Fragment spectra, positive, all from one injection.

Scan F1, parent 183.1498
• 100.076 — 82 C5H10NO+
• 125.058 — 56
• 131.975 — 51
• 139.111 — 93 C9H15O+
• 141.960 — 65
• 149.136 — 79
• 156.139 — 1000 C9H18NO+
• 156.861 — 25
• 157.140 — 31
• 159.967 — 65
• 161.990 — 51
• 165.089 — 56
• 165.135 — 96
• 183.148 — 513 C10H19N2O+ (precursor)
Result: C10H19N2O+; most likely C10H18N2O as [M+H]+. No structure assigned. Estimated probability 0.92. Eluted at 3.2 min.

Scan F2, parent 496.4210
• 127.141 — 57
• 133.085 — 168
• 134.090 — 54
• 177.112 — 233
• 197.228 — 55 C14H29+
• 221.136 — 135
• 283.174 — 397 C12H27O7+
• 285.275 — 162
• 329.306 — 55
• 414.329 — 54
• 479.396 — 1000 C26H55O7+
• 480.396 — 480
• 494.560 — 71
• 496.418 — 755 C26H58NO7+ (precursor)
Result: C26H58NO7+; most likely C26H54O7 as [M+NH4]+. No structure assigned. Likely class: Organooxygen compounds. Estimated probability 0.95. Eluted at 7.4 min.
Possible structures for C26H54O7 [M+NH4]+ (probability): 3,6,9,12,15,18-Hexaoxadotriacontan-1-ol, CCCCCCCCCCCCCCOCCOCCOCCOCCOCCOCCO 52%; something else 48%

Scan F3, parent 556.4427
• 89.060 — 39 C4H9O2+
• 113.132 — 30 C8H17+
• 133.086 — 143 C6H13O3+
• 177.113 — 71 C8H17O4+
• 213.224 — 30 C14H29O+
• 221.134 — 27 C17H17+
• 257.248 — 27 C16H33O2+
• 283.178 — 47
• 371.230 — 66 C16H35O9+
• 451.361 — 29 C24H51O7+
• 539.415 — 422 C28H59O9+
• 540.414 — 149 C27H58NO9+
• 541.418 — 31
• 556.440 — 1000 C28H62NO9+ (precursor)
Result: The ion is C28H62NO9+. Estimated probability 1.00. Eluted at 6.6 min.

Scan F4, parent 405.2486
• 107.087 — 157 C8H11+
• 125.097 — 210 C8H13O+
• 143.106 — 194 C8H15O2+
• 171.100 — 186 C9H15O3+
• 189.112 — 343 C9H17O4+
• 217.144 — 1000 C11H21O4+
• 227.127 — 277 C12H19O4+
• 228.131 — 142
• 245.139 — 801 C12H21O5+
• 246.142 — 218
• 369.230 — 546 C20H33O6+
• 370.231 — 122
• 387.238 — 1000 C20H35O7+
• 388.241 — 341
Result: The ion is C20H37O8+. Likely class: Fatty Acyls. Estimated probability 1.00. Eluted at 4.1 min.

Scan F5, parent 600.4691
• 89.060 — 61 C4H9O2+
• 131.072 — 32 C6H11O3+
• 133.086 — 200 C6H13O3+
• 134.091 — 29
• 177.115 — 144
• 221.139 — 40 C10H21O5+
• 239.148 — 41 C10H23O6+
• 257.245 — 63 C16H33O2+
• 265.165 — 41 C12H25O6+
• 301.272 — 38 C18H37O3+
• 415.255 — 33 C18H39O10+
• 583.441 — 357 C30H63O10+
• 584.444 — 120
• 600.467 — 1000 C30H66NO10+ (precursor)
Result: The ion is C30H66NO10+. Likely class: Organooxygen compounds. Estimated probability 1.00. Eluted at 6.6 min.

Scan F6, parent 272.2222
• 76.983 — 89
• 90.018 — 77 C2H4NO3+
• 90.055 — 1000 C3H8NO2+
• 91.059 — 79
• 95.085 — 71 C7H11+
• 109.103 — 139 C8H13+
• 121.102 — 62 C9H13+
• 137.131 — 85 C10H17+
• 166.171 — 68
• 183.172 — 162 C12H23O+
• 237.218 — 64
• 243.091 — 66
• 254.203 — 100
• 272.223 — 716 C15H30NO3+ (precursor)
Result: C15H30NO3+; most likely C15H29NO3 as [M+H]+. No structure assigned. Likely class: Carboxylic acids and derivatives. Estimated probability 0.94. Eluted at 5.8 min.

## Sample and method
Organism or sample type: Homo sapiens
Mass spectrometer: maXis
Sample metadata: clinical group: healthy; material: skin swab, chest; method: reverse phase C18, positive ESI, Maxis Impact II; time: Week 9
Dataset: Lululemon clothes study
Tags: clothes, beauty
